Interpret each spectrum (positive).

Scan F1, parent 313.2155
++++ 50-100%: 119.0857 [C9H11+]; 313.2170 [C21H29O2+ (precursor)]
+++ 20-50%: 171.1176 [C13H15+]; 267.1731
++ 5-20%: 84.9601; 95.0861 [C7H11+]; 107.0860 [C8H11+]; 120.0881; 133.1017 [C10H13+]; 145.0657 [C10H9O+]; 147.1175 [C11H15+]; 157.1019 [C12H13+]; 159.1174 [C12H15+]; 173.1333 [C13H17+]; 192.9110; 199.1484 [C15H19+]; 248.9014; 266.9140; 295.1685
+ 0-5%: 131.0860 [C10H11+]; 211.1125 [C15H15O+]; 295.2073 [C21H27O+ (H2O lost)]
Result: Composition C21H29O2+; not identified further. RT = 4.3 min.
Candidates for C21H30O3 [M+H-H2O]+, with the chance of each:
Bezisterim, C#CC1(O)CCC2C3C(O)C=C4CC(O)CCC4(C)C3CCC21C 15%
6beta-hydroxyprogesterone, CC(=O)C1CCC2C3CC(O)C4=CC(=O)CCC4(C)C3CCC12C 6%
something else 79%

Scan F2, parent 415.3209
++++ 50-100%: 81.0700 [C6H9+]; 85.0650 [C5H9O+]; 107.0857 [C8H11+]; 109.1014 [C8H13+]; 125.0964 [C8H13O+]; 379.3012 [C27H39O+ (2 H2O lost)]; 397.3124 [C27H41O2+ (H2O lost)]; 415.3240 [C27H43O3+ (precursor)]
+++ 20-50%: 93.0700 [C7H9+]; 95.0856 [C7H11+]; 121.1014 [C9H13+]; 133.1013 [C10H13+]; 135.1172 [C10H15+]; 145.1016 [C11H13+]; 149.1328 [C11H17+]; 159.1172 [C12H15+]; 173.1325 [C13H17+]; 185.1324 [C14H17+]; 211.1486 [C16H19+]; 251.1793; 253.1952 [C19H25+]; 375.2520
Result: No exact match. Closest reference: cholestan-6-oxo-3,5-diol (LMST01010126), CC(C)CCCC(C)C1CCC2C3CC(=O)C4(O)CC(O)CCC4(C)C3CCC12C ([M+H-H2O]+ 401.3414), shifted by +13.9793 (+O -H2). (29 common, 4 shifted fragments) That gives C27H43O3+. The scaffold is a hypothesis. RT = 4.2 min

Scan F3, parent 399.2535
++++ 50-100%: 399.2529 [C25H35O4+ (precursor)]
+++ 20-50%: 107.0856 [C8H11+]; 273.1489 [C17H21O3+]; 302.2846; 353.2475 [C24H33O2+ (CH2O2 lost)]; 381.2432 [C25H33O3+ (H2O lost)]
++ 5-20%: 81.0701 [C6H9+]; 91.0544 [C7H7+]; 95.0857 [C7H11+]; 109.1014 [C8H13+]; 121.1014 [C9H13+]; 131.0855 [C10H11+]; 135.0808 [C9H11O+]; 145.1013 [C11H13+]; 159.1172 [C12H15+]; 171.1179 [C13H15+]; 173.0961 [C12H13O+]; 227.1439 [C16H19O+]; 229.1581 [C16H21O+]; 255.1377 [C17H19O2+]; 299.1990; 363.2316 [C25H31O2+ (2 H2O lost)]
Result: Composition C25H35O4+; not identified further. RT = 4.2 min

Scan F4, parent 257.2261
++++ 50-100%: 171.1169 [C13H15+ (C6H14 lost)]; 257.2275 [C19H29+ (precursor)]
+++ 20-50%: 121.1014 [C9H13+]; 135.1166 [C10H15+]; 140.0684; 147.1172 [C11H15+]; 161.1328 [C12H17+ (C7H12 lost)]; 175.1488 [C13H19+ (C6H10 lost)]
++ 5-20%: 67.0548 [C5H7+]; 81.0701 [C6H9+]; 83.0858 [C6H11+]; 91.0548 [C7H7+]; 93.0702 [C7H9+]; 95.0860 [C7H11+]; 107.0860 [C8H11+]; 109.1018 [C8H13+]; 133.1019 [C10H13+]; 149.1335 [C11H17+]; 172.1207; 197.1334
+ 0-5%: 105.0701 [C8H9+]; 145.1019 [C11H13+]
Result: Composition C19H29+; not identified further. RT = 4.3 min.
Candidates, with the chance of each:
Androstenol, CC12C=CCC1C1CCC3CC(O)CCC3(C)C1CC2 as [M+H-H2O]+ 15%
Androstane-3,17-diol, CC12CCC3C(CCC4CC(O)CCC43C)C1CCC2O as [M+H-2H2O]+ 9%
CC12CCCCC1=CCC1C2CCC2(C)C(O)CCC12 as [M+H-H2O]+ 4%
CC12CCCC1C1=CC=C3CCCCC3(C)C1CC2 as [M+H]+ 4%
something else 68%

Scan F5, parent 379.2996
++++ 50-100%: 379.3003 [C27H39O+ (precursor)]
+++ 20-50%: 109.1014 [C8H13+]
++ 5-20%: 67.0547 [C5H7+]; 81.0702 [C6H9+]; 95.0857 [C7H11+]; 107.0856 [C8H11+]; 121.1013 [C9H13+]; 133.1015 [C10H13+]; 135.1168 [C10H15+]; 145.1016 [C11H13+]; 157.1012 [C12H13+]; 159.1169 [C12H15+]; 169.1017 [C13H13+]; 171.1174 [C13H15+]; 183.1169 [C14H15+]; 185.1325 [C14H17+]; 209.1333 [C16H17+]; 225.1643 [C17H21+]; 251.1803 [C19H23+]; 269.1899 [C19H25O+]; 297.2210 [C21H29O+ (C6H10 lost)]; 361.2876
Result: Composition C27H39O+; not identified further. RT = 4.4 min

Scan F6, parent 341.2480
++++ 50-100%: 341.2483 [C23H33O2+ (precursor)]
++ 5-20%: 81.0701 [C6H9+]; 95.0857 [C7H11+]; 105.0702 [C8H9+]; 107.0857 [C8H11+]; 119.0857 [C9H11+]; 121.1015 [C9H13+]; 133.1012 [C10H13+]; 145.1014 [C11H13+]; 147.1170 [C11H15+]; 159.1169 [C12H15+]; 161.1329 [C12H17+]; 171.1171 [C13H15+]; 173.1332 [C13H17+]; 185.1331 [C14H17+]; 199.1481 [C15H19+]; 213.1636 [C16H21+]; 281.2263 [C21H29+ (C2H4O2 lost)]; 323.2374 [C23H31O+ (H2O lost)]
+ 0-5%: 93.0701 [C7H9+]; 131.0858 [C10H11+]; 279.2112 [C21H27+ (C2H6O2 lost)]
Result: Composition C23H33O2+; not identified further. RT = 4.1 min

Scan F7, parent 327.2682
++++ 50-100%: 133.1018 [C10H13+]; 159.1175 [C12H15+]; 202.0843; 253.1952 [C19H25+ (C4H10O lost)]; 309.2593 [C23H33+ (H2O lost)]; 327.2692 [C23H35O+ (precursor)]
+++ 20-50%: 81.0702 [C6H9+]; 119.0858 [C9H11+]; 145.1019 [C11H13+]; 147.1176 [C11H15+]; 161.1331 [C12H17+]; 173.1332 [C13H17+]; 309.2244
++ 5-20%: 95.0859 [C7H11+]; 109.1017 [C8H13+]; 121.1017 [C9H13+]; 131.0863 [C10H11+]; 135.1171 [C10H15+]; 148.0733; 171.1169 [C13H15+]; 213.1652; 215.1816
Result: Composition C23H35O+; not identified further. RT = 4.5 min.
Candidates, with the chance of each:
CC(=O)C(C)C1CCC2C3CC=C4CC(O)CCC4(C)C3CCC12C as [M+H-H2O]+ 8%
C#CC(C)C1CCC2C3CC=C4CC(O)CCC4(C)C3CCC12C as [M+H]+ 7%
something else 85%

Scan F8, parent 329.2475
++++ 50-100%: 255.2110 [C19H27+ (C3H6O2 lost)]; 329.2473 [C22H33O2+ (precursor)]
+++ 20-50%: 107.0856 [C8H11+]; 121.1012 [C9H13+]; 135.1169 [C10H15+]; 145.1013 [C11H13+]; 147.1170 [C11H15+]; 159.1171 [C12H15+]; 161.1328 [C12H17+]; 175.1481 [C13H19+]; 253.1957 [C19H25+ (C3H8O2 lost)]; 311.2362 [C22H31O+ (H2O lost)]
++ 5-20%: 81.0701 [C6H9+]; 93.0701 [C7H9+]; 95.0857 [C7H11+]; 109.1010 [C8H13+]; 119.0858 [C9H11+]; 133.1015 [C10H13+]; 149.1327 [C11H17+]; 173.1323 [C13H17+]; 187.1485 [C14H19+]; 199.1481 [C15H19+]
Result: Composition C22H33O2+; not identified further. Class: Steroids and steroid derivatives. RT = 4.5 min

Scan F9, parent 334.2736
++++ 50-100%: 91.0543 [C7H7+]; 334.2741 [C21H36NO2+ (precursor)]
+++ 20-50%: 242.2116 [C14H28NO2+ (C7H8 lost)]
++ 5-20%: 58.0657 [C3H8N+]
+ 0-5%: 92.0578; 210.1126; 243.2148
Result: Ion C21H36NO2+, likely [M]+ of C21H36NO2; structure open. Class: Benzene and substituted derivatives. RT = 4.4 min.
Candidates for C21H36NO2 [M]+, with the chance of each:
C[N+](C)(CCCCCCCCCCCC(=O)O)Cc1ccccc1 (in silico) 20%
something else 80%

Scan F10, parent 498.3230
++++ 50-100%: 75.0266 [C3H7S+]
+++ 20-50%: 92.0530 [C3H10NS+]; 335.2372 [C24H31O+]; 426.2829 [C27H40NOS+ (H8O4 lost)]
++ 5-20%: 157.1013 [C12H13+]; 174.0947 [C8H16NOS+]; 209.1328 [C16H17+]; 227.1437 [C16H19O+]; 235.1488 [C18H19+]; 317.2270 [C24H29+]; 353.2485 [C24H33O2+]; 409.2758 [C24H41O3S+ (C3H7NO2 lost)]; 427.2846; 444.2939 [C27H42NO2S+ (3 H2O lost)]
+ 0-5%: 159.1176 [C12H15+]; 197.1326 [C15H17+]; 225.1643 [C17H21+]; 253.1590 [C18H21O+]; 336.2397; 378.2801; 391.2621; 445.2964
Result: Ion C27H48NO5S+, likely [M+H]+ of C27H47NO5S; structure open. Class: Steroids and steroid derivatives. RT = 4.2 min.
Candidates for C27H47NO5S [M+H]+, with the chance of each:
CSCCNC(=O)CCC(C)C1CCC2C3C(O)C(O)C4CC(O)CCC4(C)C3CC(O)C12C (in silico) 14%
CSCCNC(=O)CCC(C)C1CCC2C3C(O)CC4(O)CC(O)CCC4(C)C3CC(O)C12C (in silico) 3%
something else 83%

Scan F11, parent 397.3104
++++ 50-100%: 397.3118 [C27H41O2+ (precursor)]
+++ 20-50%: 81.0702 [C6H9+]; 95.0858 [C7H11+]; 107.0856 [C8H11+]; 109.1015 [C8H13+]; 119.0857 [C9H11+]; 145.1013 [C11H13+]; 157.1015 [C12H13+]; 159.1173 [C12H15+]; 251.1793 [C19H23+]; 253.1943 [C19H25+]; 272.1285; 315.1959; 379.3016 [C27H39O+ (H2O lost)]
++ 5-20%: 69.0703 [C5H9+]; 93.0700 [C7H9+]; 105.0699 [C8H9+]; 121.1011 [C9H13+]; 131.0854 [C10H11+]; 133.1008 [C10H13+]; 197.1331 [C15H17+]; 269.1904 [C19H25O+]
Result: Composition C27H41O2+; not identified further. RT = 4.1 min

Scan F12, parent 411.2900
++++ 50-100%: 411.2903 [C27H39O3+ (precursor)]
+++ 20-50%: 81.0702 [C6H9+]; 107.0856 [C8H11+]; 121.1011 [C9H13+]; 129.0696 [C10H9+]; 133.1014 [C10H13+]; 145.1014 [C11H13+]; 147.1168 [C11H15+]; 157.1014 [C12H13+]; 159.1171 [C12H15+]; 169.1017 [C13H13+]; 185.1326 [C14H17+]; 199.1485 [C15H19+]; 253.1960 [C19H25+]; 281.2249; 393.2783 [C27H37O2+ (H2O lost)]
++ 5-20%: 93.0701 [C7H9+]; 95.0856 [C7H11+]; 197.1326 [C15H17+]; 251.1787 [C19H23+]; 357.2435; 371.1838
Result: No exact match. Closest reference: Iloprost, CC#CCC(C)C(O)C=CC1C(O)CC2CC(=CCCCC(=O)O)CC21 ([M+H-H2O]+ 343.2268), shifted by +68.0626 (+C5H8). (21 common, 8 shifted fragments) Ion formula C27H39O3+. Treat the relationship as a lead only. RT = 4.5 min

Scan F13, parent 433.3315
++++ 50-100%: 85.0650 [C5H9O+]; 125.0960 [C8H13O+]
+++ 20-50%: 81.0701 [C6H9+]; 95.0856 [C7H11+]; 99.0805 [C6H11O+]; 107.0855 [C8H11+]; 109.1011 [C8H13+]; 121.1011 [C9H13+]; 135.1172 [C10H15+]; 145.1014 [C11H13+]; 147.1168 [C11H15+]; 149.1325 [C11H17+]; 159.1169 [C12H15+]; 173.1326 [C13H17+]; 175.1480 [C13H19+]; 281.2265; 379.3011 [C27H39O+ (3 H2O lost)]; 397.3075; 415.3180; 433.3311 [C27H45O4+ (precursor)]
++ 5-20%: 119.0854 [C9H11+]; 157.1019 [C12H13+]
Result: Composition C27H45O4+; not identified further. RT = 4.2 min

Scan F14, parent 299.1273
++++ 50-100%: 107.0493 [C7H7O+ (piece *Cc1cccc(O)c1)]; 133.0649 [C9H9O+]
++ 5-20%: 145.0650 [C10H9O+]; 149.0600 [C9H9O2+]; 235.1121 [C17H15O+ (CH2O2 + H2O lost)]; 245.0963 [C18H13O+ (3 H2O lost)]; 263.1067 [C18H15O2+ (2 H2O lost)]; 281.1171 [C18H17O3+ (H2O lost)]; 299.1277 [C18H19O4+ (precursor)]
+ 0-5%: 105.0700 [C8H9+]; 108.0525; 121.0649 [C8H9O+]; 134.0682; 159.0808 [C11H11O+]; 161.0600 [C10H9O2+]; 248.0833
Result: Putatively Enterolactone (C18H18O4, [M+H]+): O=C1OCC(Cc2cccc(O)c2)C1Cc1cccc(O)c1. RT = 4.3 min

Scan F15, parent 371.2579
++++ 50-100%: 353.2481 [C24H33O2+ (H2O lost)]; 371.2586 [C24H35O3+ (precursor)]
+++ 20-50%: 95.0858 [C7H11+]; 157.1014 [C12H13+]; 159.1170 [C12H15+]; 335.2369 [C24H31O+ (2 H2O lost)]
++ 5-20%: 81.0701 [C6H9+]; 93.0700 [C7H9+]; 105.0701 [C8H9+]; 107.0855 [C8H11+]; 119.0858 [C9H11+]; 121.1013 [C9H13+]; 133.1014 [C10H13+]; 145.1016 [C11H13+]; 147.1173 [C11H15+]; 185.1331 [C14H17+]; 197.1327 [C15H17+]; 211.1484 [C16H19+]; 229.1583 [C16H21O+]; 253.1944 [C19H25+]; 255.2109 [C19H27+]; 283.1702 [C19H23O2+ (C5H12O lost)]
Result: Composition C24H35O3+; not identified further. RT = 4.4 min

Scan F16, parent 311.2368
++++ 50-100%: 311.2361 [C22H31O+ (precursor)]
+++ 20-50%: 253.1949 [C19H25+ (C3H6O lost)]; 269.0405; 293.2279 [C22H29+ (H2O lost)]
++ 5-20%: 95.0856 [C7H11+]; 109.1016 [C8H13+]; 145.1017 [C11H13+]; 147.1173 [C11H15+]; 159.1172 [C12H15+]; 199.1478 [C15H19+]; 201.1638 [C15H21+]; 208.1697; 217.1598 [C15H21O+ (C7H10 lost)]; 241.1957 [C18H25+ (C4H6O lost)]; 254.1988
+ 0-5%: 107.0857 [C8H11+]; 119.0862 [C9H11+]; 133.1014 [C10H13+]; 185.1330 [C14H17+]; 187.1497; 203.1430 [C14H19O+]; 222.0450
Result: Composition C22H31O+; not identified further. RT = 4.5 min.
Candidates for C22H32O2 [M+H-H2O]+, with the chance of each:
CC(C=O)C1CCC2C3=CC=C4CC(O)CCC4(C)C3CCC21C 30%
CC#CC1(O)CCC2C3CCC4CC(=O)CCC4(C)C3CCC21C 3%
something else 67%

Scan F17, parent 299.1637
++++ 50-100%: 131.0856 [C10H11+]; 155.0858 [C12H11+]; 171.1173 [C13H15+]; 210.1362; 211.1493 [C16H19+ (C3H4O3 lost)]; 253.1591 [C18H21O+ (CH2O2 lost)]; 253.1951; 299.1650 [C19H23O3+ (precursor)]
+++ 20-50%: 107.0498 [C7H7O+]; 107.0862 [C8H11+]; 109.1017 [C8H13+]; 121.1018 [C9H13+]; 133.0652 [C9H9O+]; 143.0864 [C11H11+]; 145.1014 [C11H13+]; 197.1336 [C15H17+]; 209.1333 [C16H17+ (C3H6O3 lost)]; 252.1835
++ 5-20%: 81.0704 [C6H9+]; 95.0859 [C7H11+]; 157.1018 [C12H13+]; 281.2261
Result: Composition C19H23O3+; not identified further. RT = 4.4 min.
Candidates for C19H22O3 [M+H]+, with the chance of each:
CC(=O)c1ccc2c(c1)C1C(=O)OCC3(C)CCCC2(C)C13 7%
CC(C)c1ccc2c(c1)C(=O)CC1C3(C)CCCC21OC3=O 4%
something else 89%

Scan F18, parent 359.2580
++++ 50-100%: 341.2477 [C23H33O2+ (H2O lost)]
+++ 20-50%: 107.0858 [C8H11+]; 171.1171 [C13H15+]; 359.2587 [C23H35O3+ (precursor)]
++ 5-20%: 81.0701 [C6H9+]; 93.0700 [C7H9+]; 95.0856 [C7H11+]; 105.0700 [C8H9+]; 119.0859 [C9H11+]; 121.1016 [C9H13+]; 133.1011 [C10H13+]; 145.1015 [C11H13+]; 147.1172 [C11H15+]; 159.1171 [C12H15+]; 173.1327 [C13H17+]; 185.1326 [C14H17+]; 187.1484 [C14H19+]; 199.1485 [C15H19+]; 233.1542 [C15H21O2+]; 247.1703 [C16H23O2+]; 323.2375 [C23H31O+ (2 H2O lost)]; 342.2518
Result: Composition C23H35O3+; not identified further. Class: Steroids and steroid derivatives. RT = 4.5 min

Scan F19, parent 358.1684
++++ 50-100%: 243.1383 [C16H19O2+]; 261.1487 [C16H21O3+ (CH7NO2S lost)]
+++ 20-50%: 341.1422 [C17H25O5S+ (NH3 lost)]
++ 5-20%: 99.0441 [C5H7O2+]; 227.0743 [C11H15O3S+]; 244.1417; 262.1519
+ 0-5%: 133.1011; 147.0806; 148.0885; 199.1110; 201.1276; 215.1427 [C15H19O+]; 225.1276; 323.1321 [C17H23O4S+ (H2O + NH3 lost)]; 342.1458
Result: Ion C17H28NO5S+, likely [M+NH4]+ of C17H24O5S; structure open. RT = 4.4 min

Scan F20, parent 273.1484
++++ 50-100%: 227.1434 [C16H19O+ (CH2O2 lost)]
+++ 20-50%: 133.0652 [C9H9O+]; 171.0804 [C12H11O+]; 273.1491 [C17H21O3+ (precursor)]
++ 5-20%: 95.0858 [C7H11+]; 107.0858 [C8H11+]; 145.1013 [C11H13+]; 147.0805 [C10H11O+]; 147.1169 [C11H15+]; 255.1374 [C17H19O2+ (H2O lost)]; 255.2111
+ 0-5%: 81.0700 [C6H9+]; 105.0703; 133.1015; 145.0650; 159.0810; 159.1179; 161.1333; 171.1179; 185.0962; 227.1786; 228.1464
Result: Composition C17H21O3+; not identified further. RT = 4.2 min

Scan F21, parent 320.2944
++++ 50-100%: 91.0543 [C7H7+]; 320.2948 [C21H38NO+ (precursor)]
+++ 20-50%: 228.2324 [C14H30NO+ (C7H8 lost)]
++ 5-20%: 58.0657 [C3H8N+]
+ 0-5%: 92.0577; 212.2377; 229.2358
Result: Ion C21H38NO+, likely [M]+ of C21H38NO; structure open. RT = 4.4 min.
Candidates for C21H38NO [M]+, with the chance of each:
benzyl-(12-hydroxydodecyl)-dimethylazanium, C[N+](C)(CCCCCCCCCCCCO)Cc1ccccc1 48%
benzyl-(2-hydroxydodecyl)-dimethylazanium, CCCCCCCCCCC(O)C[N+](C)(C)Cc1ccccc1 12%
benzyl-(11-hydroxydodecyl)-dimethylazanium, CC(O)CCCCCCCCCC[N+](C)(C)Cc1ccccc1 10%
something else 30%

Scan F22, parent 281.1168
++++ 50-100%: 133.0650 [C9H9O+]
++ 5-20%: 107.0493 [C7H7O+]; 149.0600 [C9H9O2+]; 245.0963 [C18H13O+ (2 H2O lost)]; 263.1068 [C18H15O2+ (H2O lost)]; 281.1172 [C18H17O3+ (precursor)]
+ 0-5%: 105.0702; 134.0682
Result: Composition C18H17O3+; not identified further. Class: Furanoid lignans. RT = 4.3 min

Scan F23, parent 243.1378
++++ 50-100%: 199.1118 [C14H15O+ (C2H4O lost)]; 243.1382 [C16H19O2+ (precursor)]
+++ 20-50%: 215.1435 [C15H19O+ (CO lost)]
++ 5-20%: 135.0806 [C9H11O+]; 159.0809 [C11H11O+ (C5H8O lost)]; 163.0757 [C10H11O2+ (C6H8 lost)]; 173.0964 [C12H13O+ (C4H6O lost)]; 183.1170 [C14H15+ (C2H4O2 lost)]; 186.1040 [C13H14O+•]; 187.1117 [C13H15O+ (C3H4O lost)]; 197.1327 [C15H17+ (CH2O2 lost)]; 201.1276 [C14H17O+ (C2H2O lost)]; 225.1276 [C16H17O+ (H2O lost)]
+ 0-5%: 81.0702 [C6H9+]; 131.0857 [C10H11+]; 145.1013 [C11H13+ (C5H6O2 lost)]; 147.0807 [C10H11O+ (C6H8O lost)]; 155.0856 [C12H11+ (C4H8O2 lost)]; 159.1171 [C12H15+ (C4H4O2 lost)]; 173.1331 [C13H17+ (C3H2O2 lost)]; 200.1167; 210.1044
Result: Composition C16H19O2+; not identified further. RT = 4.3 min

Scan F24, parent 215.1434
++++ 50-100%: 215.1435 [C15H19O+ (precursor)]
++ 5-20%: 69.0704 [C5H9+]; 74.0970; 77.8785; 81.0704 [C6H9+]; 83.0861 [C6H11+]; 93.0175; 95.0857 [C7H11+]; 105.0701 [C8H9+]; 107.0854 [C8H11+]; 117.0700 [C9H9+ (C6H10O lost)]; 131.0860 [C10H11+ (C5H8O lost)]; 133.1012 [C10H13+ (C5H6O lost)]; 145.1015 [C11H13+ (C4H6O lost)]; 155.0862 [C12H11+ (C3H8O lost)]; 159.1171 [C12H15+ (C3H4O lost)]; 173.0976; 212.7604
+ 0-5%: 60.9443; 67.0549 [C5H7+]
Result: Composition C15H19O+; not identified further. RT = 4.3 min

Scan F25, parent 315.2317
++++ 50-100%: 315.2324 [C21H31O2+ (precursor)]
+++ 20-50%: 81.0701 [C6H9+]; 107.0853 [C8H11+]; 147.1172 [C11H15+]; 269.1907 [C19H25O+ (C2H6O lost)]; 297.2211 [C21H29O+ (H2O lost)]
++ 5-20%: 93.0698 [C7H9+]; 95.0856 [C7H11+]; 105.0702 [C8H9+]; 107.0493 [C7H7O+]; 119.0856 [C9H11+]; 121.1013 [C9H13+]; 131.0858 [C10H11+]; 133.0652 [C9H9O+]; 133.1015 [C10H13+]; 135.1170 [C10H15+]; 145.1013 [C11H13+]; 157.1015 [C12H13+]; 159.1176 [C12H15+]; 171.1170 [C13H15+]; 173.1329 [C13H17+]; 279.2117 [C21H27+ (2 H2O lost)]
Result: Composition C21H31O2+; not identified further. RT = 4.3 min

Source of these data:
Organism: Rattus norvegicus
Instrument: Q Exactive
Study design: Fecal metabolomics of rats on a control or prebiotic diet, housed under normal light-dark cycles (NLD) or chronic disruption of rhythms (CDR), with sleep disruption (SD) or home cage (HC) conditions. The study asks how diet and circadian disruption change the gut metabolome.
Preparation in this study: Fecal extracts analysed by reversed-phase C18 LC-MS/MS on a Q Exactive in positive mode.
Setting: chronic disruption of rhythms
Material: feces
Treatment: control diet
Title: ONR Primary - Rat - fecal
